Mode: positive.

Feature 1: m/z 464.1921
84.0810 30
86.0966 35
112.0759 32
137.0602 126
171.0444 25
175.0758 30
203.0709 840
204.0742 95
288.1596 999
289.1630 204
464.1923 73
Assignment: Ion C23H30NO9+, likely [M+H]+ of C23H29NO9; structure open. Estimated probability 0.98. tR 199 s.
Annotated peaks: 464.1923 C23H30NO9+ (precursor) | 288.1596 C17H22NO3+ | 203.0709 C12H11O3+ | 137.0602 C8H9O2+
Possible structures for C23H29NO9 [M+H]+ (probability): COc1cc(C=CC=CC(=O)N2CCCCC2)ccc1OC1OC(C(=O)O)C(O)C(O)C1O (in silico), p=21% | COc1ccc(C=CC=CC(=O)N2CCCCC2)cc1OC1OC(C(=O)O)C(O)C(O)C1O (in silico), p=3% | none of these, p=76%

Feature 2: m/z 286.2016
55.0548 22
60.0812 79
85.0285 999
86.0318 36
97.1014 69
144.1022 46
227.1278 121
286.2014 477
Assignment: The ion is C15H28NO4+. Estimated probability 1.00. tR 186 s.
Annotated peaks: 286.2014 C15H28NO4+ (precursor) | 227.1278 C12H19O4+ (loss of C3H9N) | 144.1022 C7H14NO2+ | 97.1014 C7H13+ | 85.0285 C4H5O2+ | 60.0812 C3H10N+

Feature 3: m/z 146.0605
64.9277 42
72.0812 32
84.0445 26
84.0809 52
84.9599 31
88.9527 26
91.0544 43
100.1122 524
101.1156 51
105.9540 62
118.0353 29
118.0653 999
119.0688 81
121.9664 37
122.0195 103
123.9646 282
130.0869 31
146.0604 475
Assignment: The ion is C9H8NO+. Likely class: Indoles and derivatives. Estimated probability 1.00. tR 173 s.
Annotated peaks: 146.0604 C9H8NO+ (precursor) | 118.0653 C8H8N+ (loss of CO) | 91.0544 C7H7+ (loss of C2HNO)

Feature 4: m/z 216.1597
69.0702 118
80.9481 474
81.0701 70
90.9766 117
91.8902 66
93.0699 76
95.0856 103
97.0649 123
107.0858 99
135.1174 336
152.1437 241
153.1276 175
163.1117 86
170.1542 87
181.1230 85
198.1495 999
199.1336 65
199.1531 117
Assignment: The ion is C11H22NO3+. Estimated probability 1.00. tR 192 s.
Annotated peaks: 199.1336 C11H19O3+ (loss of NH3) | 198.1495 C11H20NO2+ (loss of H2O) | 181.1230 C11H17O2+ (loss of H2O + NH3) | 170.1542 C10H20NO+ (loss of CH2O2) | 163.1117 C11H15O+ (loss of 2 H2O + NH3) | 153.1276 C10H17O+ (loss of CH5NO2) | 152.1437 C10H18N+ (loss of CH2O2 + H2O) | 135.1174 C10H15+ (loss of CH7NO3) | 107.0858 C8H11+ | 97.0649 C6H9O+ | 95.0856 C7H11+ | 93.0699 C7H9+ | 81.0701 C6H9+ | 69.0702 C5H9+

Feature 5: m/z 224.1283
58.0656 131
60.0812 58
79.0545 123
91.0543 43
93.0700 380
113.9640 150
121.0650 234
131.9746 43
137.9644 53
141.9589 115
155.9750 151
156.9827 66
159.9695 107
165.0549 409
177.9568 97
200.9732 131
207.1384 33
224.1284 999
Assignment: The ion is C12H18NO3+. Estimated probability 1.00. tR 181 s.
Annotated peaks: 224.1284 C12H18NO3+ (precursor) | 165.0549 C9H9O3+ (loss of C3H9N) | 121.0650 C8H9O+ | 93.0700 C7H9+ | 91.0543 C7H7+ | 79.0545 C6H7+ | 60.0812 C3H10N+ | 58.0656 C3H8N+

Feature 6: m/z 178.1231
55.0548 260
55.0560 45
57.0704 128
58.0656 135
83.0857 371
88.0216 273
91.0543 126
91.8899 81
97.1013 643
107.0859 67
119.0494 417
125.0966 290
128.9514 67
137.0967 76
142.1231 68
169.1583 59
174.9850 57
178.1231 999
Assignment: The ion is C11H16NO+. Estimated probability 0.94. tR 210 s.
Annotated peaks: 178.1231 C11H16NO+ (precursor) | 137.0967 C9H13O+ (loss of C2H3N) | 125.0966 C8H13O+ (loss of C3H3N) | 119.0494 C8H7O+ (loss of C3H9N) | 107.0859 C8H11+ (loss of C3H5NO) | 97.1013 C7H13+ (loss of C4H3NO) | 91.0543 C7H7+ (loss of C4H9NO) | 83.0857 C6H11+ (loss of C5H5NO) | 58.0656 C3H8N+ | 57.0704 C4H9+ | 55.0548 C4H7+

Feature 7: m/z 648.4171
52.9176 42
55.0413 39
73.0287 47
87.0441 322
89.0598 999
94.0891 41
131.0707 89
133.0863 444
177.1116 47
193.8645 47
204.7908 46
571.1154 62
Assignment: Ion C29H62NO14+, likely [M+NH4]+ of C29H58O14; structure open. Estimated probability 0.94. tR 210 s.
Annotated peaks: 177.1116 C8H17O4+ | 133.0863 C6H13O3+ | 131.0707 C6H11O3+ | 89.0598 C4H9O2+ | 87.0441 C4H7O2+ | 73.0287 C3H5O2+
Possible structures for C29H58O14 [M+NH4]+ (probability): COC(=O)CCOCCOCCOCCOCCOCCOCCOCCOCCOCCOCCOCCOC(C)C, p=24% | C=CCOCCOCCOCCOCCOCCOCCOCCOCCOCCOCCOCCOCCOCCO, p=20% | CC(C)(C)OC(=O)CCOCCOCCOCCOCCOCCOCCOCCOCCOCCOCCOCCO, p=7% | none of these, p=49%

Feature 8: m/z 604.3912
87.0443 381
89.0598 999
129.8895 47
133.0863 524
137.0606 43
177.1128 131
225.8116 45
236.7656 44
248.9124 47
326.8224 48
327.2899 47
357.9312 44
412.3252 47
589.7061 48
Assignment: Ion C27H58NO13+, likely [M+NH4]+ of C27H54O13; structure open. Estimated probability 0.94. tR 208 s.
Annotated peaks: 327.2899 C20H39O3+ | 177.1128 C8H17O4+ | 137.0606 C8H9O2+ | 133.0863 C6H13O3+ | 89.0598 C4H9O2+ | 87.0443 C4H7O2+
Possible structures for C27H54O13 [M+NH4]+ (probability): CC(C)(C)OC(=O)CCOCCOCCOCCOCCOCCOCCOCCOCCOCCOCCO, p=29% | C=CCOCCOCCOCCOCCOCCOCCOCCOCCOCCOCCOCCOCCO, p=14% | COC(=O)CCOCCOCCOCCOCCOCCOCCOCCOCCOCCOCCOC(C)C, p=8% | none of these, p=49%

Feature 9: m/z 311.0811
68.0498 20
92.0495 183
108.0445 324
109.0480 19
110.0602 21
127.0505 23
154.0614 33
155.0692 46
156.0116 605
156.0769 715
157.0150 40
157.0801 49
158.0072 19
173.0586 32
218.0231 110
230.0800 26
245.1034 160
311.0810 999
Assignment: Level 2: Sulfadimethoxine | C12H14N4O4S | [M+H]+ | COc1cc(NS(=O)(=O)c2ccc(N)cc2)nc(OC)n1 Alternative with the same formula: Sulfadoxine (COc1ncnc(NS(=O)(=O)c2ccc(N)cc2)c1OC). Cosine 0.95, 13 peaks. tR 201 s.
Annotated peaks: 311.0810 C12H15N4O4S+ (precursor) | 245.1034 C12H13N4O2+ (loss of H2O2S) | 218.0231 C6H8N3O4S+ (loss of C6H7N) | 156.0769 C6H10N3O2+ | 156.0116 C6H6NO2S+ | 154.0614 C6H8N3O2+ | 127.0505 C5H7N2O2+ | 110.0602 C6H8NO+ | 108.0445 C6H6NO+ | 92.0495 C6H6N+

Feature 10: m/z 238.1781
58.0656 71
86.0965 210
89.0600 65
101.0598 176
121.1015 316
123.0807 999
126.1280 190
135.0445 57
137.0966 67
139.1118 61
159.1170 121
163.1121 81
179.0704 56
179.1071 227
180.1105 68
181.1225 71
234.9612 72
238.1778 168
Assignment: The ion is C12H25NNaO2+. Another ion of the same compound would help confirm this. Estimated probability 0.98. tR 215 s.
Annotated peaks: 238.1778 C12H25NNaO2+ (precursor) | 139.1118 C9H15O+ (loss of C3H10NNaO) | 137.0966 C9H13O+ | 126.1280 C8H16N+ | 123.0807 C8H11O+ | 121.1015 C9H13+ | 101.0598 C5H9O2+ | 86.0965 C5H12N+ | 58.0656 C3H8N+

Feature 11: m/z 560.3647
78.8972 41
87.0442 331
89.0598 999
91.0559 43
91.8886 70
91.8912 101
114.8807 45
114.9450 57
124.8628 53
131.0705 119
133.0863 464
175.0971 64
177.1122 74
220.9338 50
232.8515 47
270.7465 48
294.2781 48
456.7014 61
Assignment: Ion C25H54NO12+, likely [M+NH4]+ of C25H50O12; structure open. Estimated probability 0.94. tR 206 s.
Annotated peaks: 177.1122 C8H17O4+ | 175.0971 C8H15O4+ | 133.0863 C6H13O3+ | 131.0705 C6H11O3+ | 89.0598 C4H9O2+ | 87.0442 C4H7O2+
Possible structures for C25H50O12 [M+NH4]+ (probability): C=CCOCCOCCOCCOCCOCCOCCOCCOCCOCCOCCOCCO, p=44% | CC(C)(C)OC(=O)CCOCCOCCOCCOCCOCCOCCOCCOCCOCCO, p=5% | C=C(C)OCCOCCOCCOCCOCCOCCOCCOCCOCCOCCOCCO (in silico), p=3% | none of these, p=48%

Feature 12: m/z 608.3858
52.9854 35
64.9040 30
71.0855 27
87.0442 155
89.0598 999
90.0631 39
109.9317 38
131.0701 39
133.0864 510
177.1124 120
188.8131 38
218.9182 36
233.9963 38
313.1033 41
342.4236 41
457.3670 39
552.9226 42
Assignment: C26H54O14, seen as [M+NH4]+; assigned to HO-PEG13-OH, OCCOCCOCCOCCOCCOCCOCCOCCOCCOCCOCCOCCOCCO. Estimated probability 0.95. tR 167 s.
Annotated peaks: 177.1124 C8H17O4+ (piece *CCOCCOCCOCCO) | 133.0864 C6H13O3+ (piece *CCOCCOCCO) | 89.0598 C4H9O2+ (piece *CCOCCO) | 87.0442 C4H7O2+
Possible structures for C26H54O14 [M+NH4]+ (probability): HO-PEG13-OH, OCCOCCOCCOCCOCCOCCOCCOCCOCCOCCOCCOCCOCCO, p=95% | none of these, p=5%
